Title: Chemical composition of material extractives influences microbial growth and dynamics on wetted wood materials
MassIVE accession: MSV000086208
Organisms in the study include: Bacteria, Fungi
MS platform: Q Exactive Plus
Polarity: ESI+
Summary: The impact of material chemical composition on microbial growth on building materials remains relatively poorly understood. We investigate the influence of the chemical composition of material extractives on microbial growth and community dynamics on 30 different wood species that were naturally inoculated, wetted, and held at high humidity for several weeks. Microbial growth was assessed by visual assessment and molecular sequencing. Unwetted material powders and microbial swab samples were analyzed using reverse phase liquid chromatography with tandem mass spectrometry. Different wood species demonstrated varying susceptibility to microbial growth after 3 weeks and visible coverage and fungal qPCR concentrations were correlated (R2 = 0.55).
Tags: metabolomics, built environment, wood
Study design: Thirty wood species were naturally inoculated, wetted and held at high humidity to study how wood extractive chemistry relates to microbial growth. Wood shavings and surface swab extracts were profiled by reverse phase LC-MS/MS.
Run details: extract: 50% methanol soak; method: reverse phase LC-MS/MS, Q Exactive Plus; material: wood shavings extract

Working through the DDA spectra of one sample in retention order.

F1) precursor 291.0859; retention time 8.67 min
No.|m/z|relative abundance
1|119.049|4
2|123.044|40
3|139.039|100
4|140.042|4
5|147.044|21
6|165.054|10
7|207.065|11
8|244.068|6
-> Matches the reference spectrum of epicatechin. Formula C15H14O6, ion [M+H]+, structure Oc1cc(O)c2c(c1)OC(c1ccc(O)c(O)c1)C(O)C2. Ambiguous: 3`,4,4`,5,7-Pentahydroxyflavan (Oc1cc(O)c2c(c1)OC(c1ccc(O)c(O)c1)CC2O) fits too. Compound class: Flavonoids.
Assigned peaks: 119.049 C8H7O+ loss of C7H8O5; 123.044 C7H7O2+ loss of C8H8O4; 139.039 C7H7O3+ loss of C8H8O3; 147.044 C9H7O2+ loss of C6H8O4; 165.054 C9H9O3+ loss of C6H6O3; 207.065 C11H11O4+ loss of C4H4O2

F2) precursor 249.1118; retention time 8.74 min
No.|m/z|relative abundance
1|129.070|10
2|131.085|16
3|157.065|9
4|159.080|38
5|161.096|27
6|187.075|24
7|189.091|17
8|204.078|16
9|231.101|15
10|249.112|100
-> Ion formula C14H17O4+; adduct and structure open.
Assigned peaks: 129.070 C10H9+ loss of C4H8O4; 131.085 C10H11+ loss of C4H6O4; 157.065 C11H9O+ loss of C3H8O3; 159.080 C11H11O+ loss of C3H6O3; 161.096 C11H13O+ loss of C3H4O3; 187.075 C12H11O2+ loss of C2H6O2; 189.091 C12H13O2+ loss of C2H4O2; 204.078 C12H12O3+•; 231.101 C14H15O3+ loss of H2O; 249.112 C14H17O4+ (precursor)

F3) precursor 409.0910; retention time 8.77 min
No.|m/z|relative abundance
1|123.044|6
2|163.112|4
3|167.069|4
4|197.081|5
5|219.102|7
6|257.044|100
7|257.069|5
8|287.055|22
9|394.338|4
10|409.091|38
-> C22H17O8+; most likely C22H16O8 as [M+H]+. No structure assigned. Likely class: Flavonoids.
Possible structures for C22H17O8 [M]+ (probability): Oc1cc(O)c2cc3c4c(c(O)cc3[o+]c2c1)CC(O)C(c1ccc(O)c(O)c1)O4 (0.14); not listed (0.86)
Assigned peaks: 123.044 C7H7O2+; 257.044 C14H9O5+ loss of C8H8O3; 287.055 C15H11O6+ loss of C7H6O2; 409.091 C22H17O8+ (precursor)

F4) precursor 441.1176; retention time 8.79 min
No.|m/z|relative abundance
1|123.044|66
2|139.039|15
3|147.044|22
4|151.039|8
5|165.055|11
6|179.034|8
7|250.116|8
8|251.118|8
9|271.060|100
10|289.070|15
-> C23H21O9+; most likely C23H20O9 as [M+H]+. No structure assigned. Likely class: Flavonoids.
Assigned peaks: 123.044 C7H7O2+; 139.039 C7H7O3+; 147.044 C9H7O2+; 151.039 C8H7O3+; 165.055 C9H9O3+; 179.034 C9H7O4+; 271.060 C15H11O5+ loss of C8H10O4; 289.070 C15H13O6+ loss of C8H8O3

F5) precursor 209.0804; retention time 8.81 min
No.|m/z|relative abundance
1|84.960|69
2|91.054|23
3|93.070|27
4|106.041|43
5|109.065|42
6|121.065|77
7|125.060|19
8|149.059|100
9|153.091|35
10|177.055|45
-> Ion formula C11H13O4+; adduct and structure open.
Assigned peaks: 91.054 C7H7+ loss of C4H6O4; 93.070 C7H9+ loss of C4H4O4; 106.041 C7H6O+•; 109.065 C7H9O+ loss of C4H4O3; 121.065 C8H9O+ loss of C3H4O3; 125.060 C7H9O2+ loss of C4H4O2; 149.059 C9H9O2+ loss of C2H4O2; 153.091 C9H13O2+ loss of C2O2; 177.055 C10H9O3+ loss of CH4O

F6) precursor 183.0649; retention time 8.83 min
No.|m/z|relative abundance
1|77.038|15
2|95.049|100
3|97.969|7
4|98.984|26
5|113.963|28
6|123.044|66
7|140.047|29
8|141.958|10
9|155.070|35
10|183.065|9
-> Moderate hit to Syringaldehyde, COc1cc(C=O)cc(OC)c1O; C9H10O4 as [M+H]+. The formula is firmer than the structure. Belongs to Benzenoids / Phenols.
Assigned peaks: 77.038 C6H5+ loss of C3H6O4; 95.049 C6H7O+ loss of C3H4O3; 123.044 C7H7O2+ loss of C2H4O2; 140.047 C7H8O3+•; 155.070 C8H11O3+ loss of CO; 183.065 C9H11O4+ (precursor)

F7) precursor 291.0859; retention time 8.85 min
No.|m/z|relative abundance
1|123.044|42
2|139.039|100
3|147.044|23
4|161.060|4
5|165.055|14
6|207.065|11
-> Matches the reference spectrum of epicatechin. Formula C15H14O6, ion [M+H]+, structure OC1Cc2c(O)cc(O)cc2OC1c1ccc(O)c(O)c1. Could also be 3`,4,4`,5,7-Pentahydroxyflavan (Oc1cc(O)c2c(c1)OC(c1ccc(O)c(O)c1)CC2O). Class: Flavonoids.
Assigned peaks: 123.044 C7H7O2+ loss of C8H8O4; 139.039 C7H7O3+ loss of C8H8O3; 147.044 C9H7O2+ loss of C6H8O4; 161.060 C10H9O2+ loss of C5H6O4; 165.055 C9H9O3+ loss of C6H6O3; 207.065 C11H11O4+ loss of C4H4O2

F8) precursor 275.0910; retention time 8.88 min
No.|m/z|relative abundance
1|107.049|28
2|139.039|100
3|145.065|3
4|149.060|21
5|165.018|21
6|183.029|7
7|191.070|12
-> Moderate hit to Afzelechin, Oc1ccc(C2Oc3cc(O)cc(O)c3CC2O)cc1; C15H14O5 as [M+H]+. The formula is firmer than the structure. Compound class: Flavonoids.
Assigned peaks: 107.049 C7H7O+ loss of C8H8O4; 139.039 C7H7O3+ loss of C8H8O2; 145.065 C10H9O+ loss of C5H6O4; 149.060 C9H9O2+ loss of C6H6O3; 191.070 C11H11O3+ loss of C4H4O2

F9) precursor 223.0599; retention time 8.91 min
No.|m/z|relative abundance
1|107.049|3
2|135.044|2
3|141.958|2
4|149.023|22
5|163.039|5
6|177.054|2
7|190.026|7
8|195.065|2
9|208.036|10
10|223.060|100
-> C11H11O5+; most likely C11H10O5 as [M+H]+. No structure assigned.
Possible structures for C11H10O5 [M+H]+ (probability): ethyl 2-(1,3-benzodioxol-5-yl)-2-oxoacetate, CCOC(=O)C(=O)c1ccc2c(c1)OCO2 (0.05); 2-(2-oxopropoxycarbonyl)benzoic acid, CC(=O)COC(=O)c1ccccc1C(=O)O (0.04); 2-(oxiran-2-ylmethoxycarbonyl)benzoic acid, O=C(O)c1ccccc1C(=O)OCC1CO1 (0.03); not listed (0.88)
Assigned peaks: 107.049 C7H7O+ loss of C4H4O4; 135.044 C8H7O2+ loss of C3H4O3; 149.023 C8H5O3+ loss of C3H6O2; 163.039 C9H7O3+ loss of C2H4O2; 177.054 C10H9O3+ loss of CH2O2; 190.026 C10H6O4+•; 195.065 C10H11O4+ loss of CO; 208.036 C10H8O5+•; 223.060 C11H11O5+ (precursor)

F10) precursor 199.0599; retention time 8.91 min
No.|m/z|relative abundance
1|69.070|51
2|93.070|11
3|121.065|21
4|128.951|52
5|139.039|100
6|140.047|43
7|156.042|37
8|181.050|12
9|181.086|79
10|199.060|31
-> C9H11O5+; most likely C9H10O5 as [M+H]+. No structure assigned.
Assigned peaks: 69.070 C5H9+ loss of C4H2O5; 93.070 C7H9+ loss of C2H2O5; 121.065 C8H9O+ loss of CH2O4; 139.039 C7H7O3+ loss of C2H4O2; 140.047 C7H8O3+•; 156.042 C7H8O4+•; 181.050 C9H9O4+ loss of H2O; 199.060 C9H11O5+ (precursor)

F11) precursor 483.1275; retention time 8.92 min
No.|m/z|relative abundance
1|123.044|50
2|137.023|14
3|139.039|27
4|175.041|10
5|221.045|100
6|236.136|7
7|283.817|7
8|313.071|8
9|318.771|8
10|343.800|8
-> No confident match or formula.

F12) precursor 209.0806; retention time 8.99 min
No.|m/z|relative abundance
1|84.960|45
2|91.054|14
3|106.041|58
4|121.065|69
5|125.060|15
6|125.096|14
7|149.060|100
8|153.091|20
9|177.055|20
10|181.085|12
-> Ion formula C11H13O4+; adduct and structure open.
Assigned peaks: 91.054 C7H7+ loss of C4H6O4; 106.041 C7H6O+•; 121.065 C8H9O+ loss of C3H4O3; 125.060 C7H9O2+ loss of C4H4O2; 125.096 C8H13O+ loss of C3O3; 149.060 C9H9O2+ loss of C2H4O2; 153.091 C9H13O2+ loss of C2O2; 177.055 C10H9O3+ loss of CH4O; 181.085 C10H13O3+ loss of CO

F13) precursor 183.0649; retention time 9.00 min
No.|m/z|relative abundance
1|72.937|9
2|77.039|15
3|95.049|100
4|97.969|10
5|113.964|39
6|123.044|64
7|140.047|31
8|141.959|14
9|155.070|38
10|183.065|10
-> C9H11O4+; most likely C9H10O4 as [M+H]+. No structure assigned.
Possible structures for C9H10O4 [M+H]+ (probability): Syringaldehyde, COc1cc(C=O)cc(OC)c1O (0.32); not listed (0.68)
Assigned peaks: 77.039 C6H5+ loss of C3H6O4; 95.049 C6H7O+ loss of C3H4O3; 123.044 C7H7O2+ loss of C2H4O2; 140.047 C7H8O3+•; 155.070 C8H11O3+ loss of CO; 183.065 C9H11O4+ (precursor)

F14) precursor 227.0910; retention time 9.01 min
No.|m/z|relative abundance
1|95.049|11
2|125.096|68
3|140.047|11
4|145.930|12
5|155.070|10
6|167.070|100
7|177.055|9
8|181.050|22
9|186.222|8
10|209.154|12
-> C11H15O5+; most likely C11H14O5 as [M+H]+. No structure assigned.
Assigned peaks: 95.049 C6H7O+ loss of C5H8O4; 125.096 C8H13O+ loss of C3H2O4; 140.047 C7H8O3+•; 155.070 C8H11O3+ loss of C3H4O2; 167.070 C9H11O3+ loss of C2H4O2; 177.055 C10H9O3+ loss of CH6O2; 181.050 C9H9O4+ loss of C2H6O

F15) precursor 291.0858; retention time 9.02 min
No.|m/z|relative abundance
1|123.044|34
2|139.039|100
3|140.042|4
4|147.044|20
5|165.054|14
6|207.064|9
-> epicatechin, C15H14O6, [M+H]+, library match (level 2). SMILES Oc1cc(O)c2c(c1)OC(c1ccc(O)c(O)c1)C(O)C2 Ambiguous: 3`,4,4`,5,7-Pentahydroxyflavan (Oc1cc(O)c2c(c1)OC(c1ccc(O)c(O)c1)CC2O) fits too. Compound class: Phenylpropanoids and polyketides / Flavonoids.
Assigned peaks: 123.044 C7H7O2+ loss of C8H8O4; 139.039 C7H7O3+ loss of C8H8O3; 147.044 C9H7O2+ loss of C6H8O4; 165.054 C9H9O3+ loss of C6H6O3; 207.064 C11H11O4+ loss of C4H4O2

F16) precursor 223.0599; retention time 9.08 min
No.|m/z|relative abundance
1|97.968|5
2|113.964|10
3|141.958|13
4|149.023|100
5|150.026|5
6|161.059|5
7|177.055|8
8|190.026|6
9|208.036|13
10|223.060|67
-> C11H11O5+; most likely C11H10O5 as [M+H]+. No structure assigned.
Possible structures for C11H10O5 [M+H]+ (probability): ethyl 2-(1,3-benzodioxol-5-yl)-2-oxoacetate, CCOC(=O)C(=O)c1ccc2c(c1)OCO2 (0.05); 2-(2-oxopropoxycarbonyl)benzoic acid, CC(=O)COC(=O)c1ccccc1C(=O)O (0.04); 2-(oxiran-2-ylmethoxycarbonyl)benzoic acid, O=C(O)c1ccccc1C(=O)OCC1CO1 (0.03); not listed (0.88)
Assigned peaks: 149.023 C8H5O3+ loss of C3H6O2; 161.059 C10H9O2+ loss of CH2O3; 177.055 C10H9O3+ loss of CH2O2; 208.036 C10H8O5+•; 223.060 C11H11O5+ (precursor)

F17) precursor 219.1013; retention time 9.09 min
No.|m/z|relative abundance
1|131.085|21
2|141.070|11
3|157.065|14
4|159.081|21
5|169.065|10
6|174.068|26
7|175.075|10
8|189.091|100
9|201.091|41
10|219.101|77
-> Ion formula C13H15O3+; adduct and structure open.
Assigned peaks: 131.085 C10H11+ loss of C3H4O3; 141.070 C11H9+ loss of C2H6O3; 157.065 C11H9O+ loss of C2H6O2; 159.081 C11H11O+ loss of C2H4O2; 169.065 C12H9O+ loss of CH6O2; 174.068 C11H10O2+•; 175.075 C11H11O2+ loss of C2H4O; 189.091 C12H13O2+ loss of CH2O; 201.091 C13H13O2+ loss of H2O; 219.101 C13H15O3+ (precursor)

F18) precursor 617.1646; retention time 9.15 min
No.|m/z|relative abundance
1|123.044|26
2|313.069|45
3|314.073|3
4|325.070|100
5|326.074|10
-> Ion formula C33H29O12+; adduct and structure open.
Assigned peaks: 123.044 C7H7O2+; 313.069 C17H13O6+; 325.070 C18H13O6+

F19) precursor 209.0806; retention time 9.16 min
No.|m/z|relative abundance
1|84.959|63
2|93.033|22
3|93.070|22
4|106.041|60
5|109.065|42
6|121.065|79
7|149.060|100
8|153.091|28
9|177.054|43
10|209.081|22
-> Ion formula C11H13O4+; adduct and structure open. May be an in-source fragment.
Assigned peaks: 93.033 C6H5O+ loss of C5H8O3; 93.070 C7H9+ loss of C4H4O4; 106.041 C7H6O+•; 109.065 C7H9O+ loss of C4H4O3; 121.065 C8H9O+ loss of C3H4O3; 149.060 C9H9O2+ loss of C2H4O2; 153.091 C9H13O2+ loss of C2O2; 177.054 C10H9O3+ loss of CH4O; 209.081 C11H13O4+ (precursor)

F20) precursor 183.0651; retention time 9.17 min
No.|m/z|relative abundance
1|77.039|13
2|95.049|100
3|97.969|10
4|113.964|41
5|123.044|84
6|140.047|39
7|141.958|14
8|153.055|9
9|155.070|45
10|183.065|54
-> C9H11O4+; most likely C9H10O4 as [M+H]+. No structure assigned.
Possible structures for C9H10O4 [M+H]+ (probability): Syringaldehyde, COc1cc(C=O)cc(OC)c1O (0.32); not listed (0.68)
Assigned peaks: 77.039 C6H5+ loss of C3H6O4; 95.049 C6H7O+ loss of C3H4O3; 123.044 C7H7O2+ loss of C2H4O2; 140.047 C7H8O3+•; 153.055 C8H9O3+ loss of CH2O; 155.070 C8H11O3+ loss of CO; 183.065 C9H11O4+ (precursor)

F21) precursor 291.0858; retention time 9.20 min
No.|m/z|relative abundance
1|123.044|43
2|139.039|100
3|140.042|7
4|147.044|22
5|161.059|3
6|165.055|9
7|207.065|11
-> Neutral formula C15H14O6 ([M+H]+); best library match epicatechin, SMILES Oc1cc(O)c2c(c1)OC(c1ccc(O)c(O)c1)C(O)C2. The isomer 3`,4,4`,5,7-Pentahydroxyflavan (Oc1cc(O)c2c(c1)OC(c1ccc(O)c(O)c1)CC2O) fits about as well. (Phenylpropanoids and polyketides > Flavonoids).
Assigned peaks: 123.044 C7H7O2+ loss of C8H8O4; 139.039 C7H7O3+ loss of C8H8O3; 147.044 C9H7O2+ loss of C6H8O4; 161.059 C10H9O2+ loss of C5H6O4; 165.055 C9H9O3+ loss of C6H6O3; 207.065 C11H11O4+ loss of C4H4O2

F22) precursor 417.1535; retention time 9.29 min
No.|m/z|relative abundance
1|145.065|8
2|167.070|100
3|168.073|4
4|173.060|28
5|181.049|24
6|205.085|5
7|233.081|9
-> Ion formula C22H25O8+; adduct and structure open. Likely class: Furanoid lignans.
Possible structures for C22H26O9 [M+H-H2O]+ (probability): Ciwujiatone, COc1cc(C(=O)C2COC(c3cc(OC)c(O)c(OC)c3)C2CO)cc(OC)c1O (0.34); not listed (0.66)
Assigned peaks: 145.065 C10H9O+; 167.070 C9H11O3+; 173.060 C11H9O2+; 181.049 C9H9O4+; 205.085 C12H13O3+; 233.081 C13H13O4+ loss of C9H12O4

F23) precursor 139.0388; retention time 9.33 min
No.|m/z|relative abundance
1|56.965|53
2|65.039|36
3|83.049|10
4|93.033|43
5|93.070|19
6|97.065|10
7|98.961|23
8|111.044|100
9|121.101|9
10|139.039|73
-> Ion formula C7H7O3+; adduct and structure open. May be an in-source fragment.
Assigned peaks: 65.039 C5H5+ loss of C2H2O3; 83.049 C5H7O+ loss of C2O2; 93.033 C6H5O+ loss of CH2O2; 111.044 C6H7O2+ loss of CO; 139.039 C7H7O3+ (precursor)

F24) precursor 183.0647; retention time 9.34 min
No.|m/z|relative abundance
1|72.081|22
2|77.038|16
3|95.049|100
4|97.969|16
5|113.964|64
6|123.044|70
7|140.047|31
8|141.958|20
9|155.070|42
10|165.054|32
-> C9H11O4+; most likely C9H10O4 as [M+H]+. No structure assigned.
Possible structures for C9H10O4 [M+H]+ (probability): Syringaldehyde, COc1cc(C=O)cc(OC)c1O (0.32); not listed (0.68)
Assigned peaks: 77.038 C6H5+ loss of C3H6O4; 95.049 C6H7O+ loss of C3H4O3; 123.044 C7H7O2+ loss of C2H4O2; 140.047 C7H8O3+•; 155.070 C8H11O3+ loss of CO; 165.054 C9H9O3+ loss of H2O

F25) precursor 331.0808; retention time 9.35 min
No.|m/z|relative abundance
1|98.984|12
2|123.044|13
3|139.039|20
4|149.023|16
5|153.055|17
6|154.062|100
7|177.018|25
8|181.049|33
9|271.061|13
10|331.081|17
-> Tentative composition C17H15O7+.
Assigned peaks: 123.044 C7H7O2+; 139.039 C7H7O3+ loss of C10H8O4; 149.023 C8H5O3+ loss of C9H10O4; 153.055 C8H9O3+ loss of C9H6O4; 154.062 C8H10O3+•; 177.018 C9H5O4+ loss of C8H10O3; 181.049 C9H9O4+ loss of C8H6O3; 271.061 C15H11O5+ loss of C2H4O2; 331.081 C17H15O7+ (precursor)

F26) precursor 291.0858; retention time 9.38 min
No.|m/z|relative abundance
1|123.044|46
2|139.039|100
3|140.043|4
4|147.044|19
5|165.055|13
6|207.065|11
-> Neutral formula C15H14O6 ([M+H]+); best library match epicatechin, SMILES Oc1cc(O)c2c(c1)OC(c1ccc(O)c(O)c1)C(O)C2. Alternative with the same formula: 3`,4,4`,5,7-Pentahydroxyflavan (Oc1cc(O)c2c(c1)OC(c1ccc(O)c(O)c1)CC2O). Belongs to Phenylpropanoids and polyketides / Flavonoids.
Assigned peaks: 123.044 C7H7O2+ loss of C8H8O4; 139.039 C7H7O3+ loss of C8H8O3; 147.044 C9H7O2+ loss of C6H8O4; 165.055 C9H9O3+ loss of C6H6O3; 207.065 C11H11O4+ loss of C4H4O2

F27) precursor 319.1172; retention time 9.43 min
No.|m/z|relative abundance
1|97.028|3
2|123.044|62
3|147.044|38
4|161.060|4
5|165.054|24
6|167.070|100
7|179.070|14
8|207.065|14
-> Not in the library, but it fragments like 3`,4,4`,5,7-Pentahydroxyflavan (Oc1cc(O)c2c(c1)OC(c1ccc(O)c(O)c1)CC2O) offset by +28.0313 = +C2H4. 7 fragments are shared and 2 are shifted. So [M+H]+ of C17H18O6. The formula is firmer than the structure.
Assigned peaks: 97.028 C5H5O2+; 123.044 C7H7O2+ loss of C10H12O4; 147.044 C9H7O2+ loss of C8H12O4; 161.060 C10H9O2+ loss of C7H10O4; 165.054 C9H9O3+ loss of C8H10O3; 167.070 C9H11O3+ loss of C8H8O3; 179.070 C10H11O3+ loss of C7H8O3; 207.065 C11H11O4+ loss of C6H8O2

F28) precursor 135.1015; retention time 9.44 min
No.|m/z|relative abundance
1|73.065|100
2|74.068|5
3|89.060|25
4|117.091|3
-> Ion formula C6H15O3+; adduct and structure open. Likely class: Organooxygen compounds.
Assigned peaks: 73.065 C4H9O+ loss of C2H6O2; 89.060 C4H9O2+ loss of C2H6O

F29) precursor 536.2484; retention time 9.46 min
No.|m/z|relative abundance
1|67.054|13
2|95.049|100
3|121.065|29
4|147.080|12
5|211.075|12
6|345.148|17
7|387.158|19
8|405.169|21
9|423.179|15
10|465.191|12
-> C27H38NO10+; most likely C27H34O10 as [M+NH4]+. No structure assigned.
Assigned peaks: 67.054 C5H7+; 95.049 C6H7O+; 121.065 C8H9O+; 147.080 C10H11O+; 211.075 C14H11O2+; 387.158 C25H23O4+ loss of C2H15NO6; 405.169 C25H25O5+ loss of C2H13NO5; 423.179 C25H27O6+ loss of C2H11NO4; 465.191 C27H29O7+ loss of H9NO3

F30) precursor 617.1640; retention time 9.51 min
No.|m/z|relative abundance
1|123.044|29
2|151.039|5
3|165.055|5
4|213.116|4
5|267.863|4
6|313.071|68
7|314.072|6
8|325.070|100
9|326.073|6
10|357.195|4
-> C33H29O12+; most likely C33H28O12 as [M+H]+. No structure assigned.
Assigned peaks: 123.044 C7H7O2+; 151.039 C8H7O3+; 165.055 C9H9O3+; 313.071 C17H13O6+; 325.070 C18H13O6+

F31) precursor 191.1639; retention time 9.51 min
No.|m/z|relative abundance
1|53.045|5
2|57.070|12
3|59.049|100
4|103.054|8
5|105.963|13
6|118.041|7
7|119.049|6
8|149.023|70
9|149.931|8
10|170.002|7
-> C10H23O3+; most likely C10H22O3 as [M+H]+. No structure assigned. Likely class: Organooxygen compounds.
Possible structures for C10H22O3 [M+H]+ (probability): 1-(1-butoxypropan-2-yloxy)propan-2-ol, CCCCOCC(C)OCC(C)O (0.17); 3-(3-butoxypropoxy)propan-1-ol, CCCCOCCCOCCCO (in silico) (0.03); not listed (0.80)
Assigned peaks: 57.070 C4H9+ loss of C6H14O3; 59.049 C3H7O+ loss of C7H16O2

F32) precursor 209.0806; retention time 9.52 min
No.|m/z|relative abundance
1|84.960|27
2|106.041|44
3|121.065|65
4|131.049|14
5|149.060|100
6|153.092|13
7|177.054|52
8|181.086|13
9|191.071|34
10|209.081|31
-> Ion formula C11H13O4+; adduct and structure open.
Assigned peaks: 106.041 C7H6O+•; 121.065 C8H9O+ loss of C3H4O3; 131.049 C9H7O+ loss of C2H6O3; 149.060 C9H9O2+ loss of C2H4O2; 153.092 C9H13O2+ loss of C2O2; 177.054 C10H9O3+ loss of CH4O; 181.086 C10H13O3+ loss of CO; 191.071 C11H11O3+ loss of H2O; 209.081 C11H13O4+ (precursor)

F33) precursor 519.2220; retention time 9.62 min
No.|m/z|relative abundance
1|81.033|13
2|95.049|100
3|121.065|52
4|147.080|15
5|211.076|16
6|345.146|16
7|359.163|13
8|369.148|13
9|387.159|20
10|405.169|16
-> C27H35O10+; most likely C27H34O10 as [M+H]+. No structure assigned.
Assigned peaks: 81.033 C5H5O+; 95.049 C6H7O+; 121.065 C8H9O+; 147.080 C10H11O+; 211.076 C14H11O2+; 359.163 C24H23O3+ loss of C3H12O7; 369.148 C25H21O3+ loss of C2H14O7; 387.159 C25H23O4+ loss of C2H12O6; 405.169 C25H25O5+ loss of C2H10O5

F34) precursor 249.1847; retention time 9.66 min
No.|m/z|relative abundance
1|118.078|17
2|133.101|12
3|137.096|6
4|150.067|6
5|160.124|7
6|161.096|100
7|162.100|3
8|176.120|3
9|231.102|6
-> Ion formula C16H25O2+; adduct and structure open. May be an in-source fragment.
Assigned peaks: 118.078 C9H10+•; 133.101 C10H13+ loss of C6H12O2; 137.096 C9H13O+ loss of C7H12O; 161.096 C11H13O+ loss of C5H12O

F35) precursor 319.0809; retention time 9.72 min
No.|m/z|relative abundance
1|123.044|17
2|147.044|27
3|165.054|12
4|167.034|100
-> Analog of 3`,4,4`,5,7-Pentahydroxyflavan (Oc1cc(O)c2c(c1)OC(c1ccc(O)c(O)c1)CC2O); mass difference +27.9949, +CO. 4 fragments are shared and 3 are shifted. That gives C16H14O7 ([M+H]+). The scaffold is a hypothesis.
Assigned peaks: 123.044 C7H7O2+ loss of C9H8O5; 147.044 C9H7O2+ loss of C7H8O5; 165.054 C9H9O3+ loss of C7H6O4; 167.034 C8H7O4+ loss of C8H8O3

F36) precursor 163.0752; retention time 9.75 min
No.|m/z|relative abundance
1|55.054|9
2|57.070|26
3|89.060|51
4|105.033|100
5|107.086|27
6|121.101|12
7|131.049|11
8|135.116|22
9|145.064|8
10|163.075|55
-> Ion formula C10H11O2+; adduct and structure open.
Assigned peaks: 55.054 C4H7+ loss of C6H4O2; 105.033 C7H5O+ loss of C3H6O; 107.086 C8H11+ loss of C2O2; 131.049 C9H7O+ loss of CH4O; 145.064 C10H9O+ loss of H2O; 163.075 C10H11O2+ (precursor)

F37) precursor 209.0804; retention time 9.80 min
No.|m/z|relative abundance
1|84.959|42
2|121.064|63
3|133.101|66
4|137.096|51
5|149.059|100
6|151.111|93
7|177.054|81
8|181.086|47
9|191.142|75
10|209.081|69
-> Ion formula C11H13O4+; adduct and structure open. May be an in-source fragment.
Assigned peaks: 121.064 C8H9O+ loss of C3H4O3; 137.096 C9H13O+ loss of C2O3; 149.059 C9H9O2+ loss of C2H4O2; 177.054 C10H9O3+ loss of CH4O; 181.086 C10H13O3+ loss of CO; 209.081 C11H13O4+ (precursor)

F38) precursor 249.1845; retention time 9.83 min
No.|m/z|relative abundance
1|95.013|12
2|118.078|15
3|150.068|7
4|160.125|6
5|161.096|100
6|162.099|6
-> Ion formula C16H25O2+; adduct and structure open. May be an in-source fragment.
Assigned peaks: 95.013 C5H3O2+ loss of C11H22; 118.078 C9H10+•; 161.096 C11H13O+ loss of C5H12O
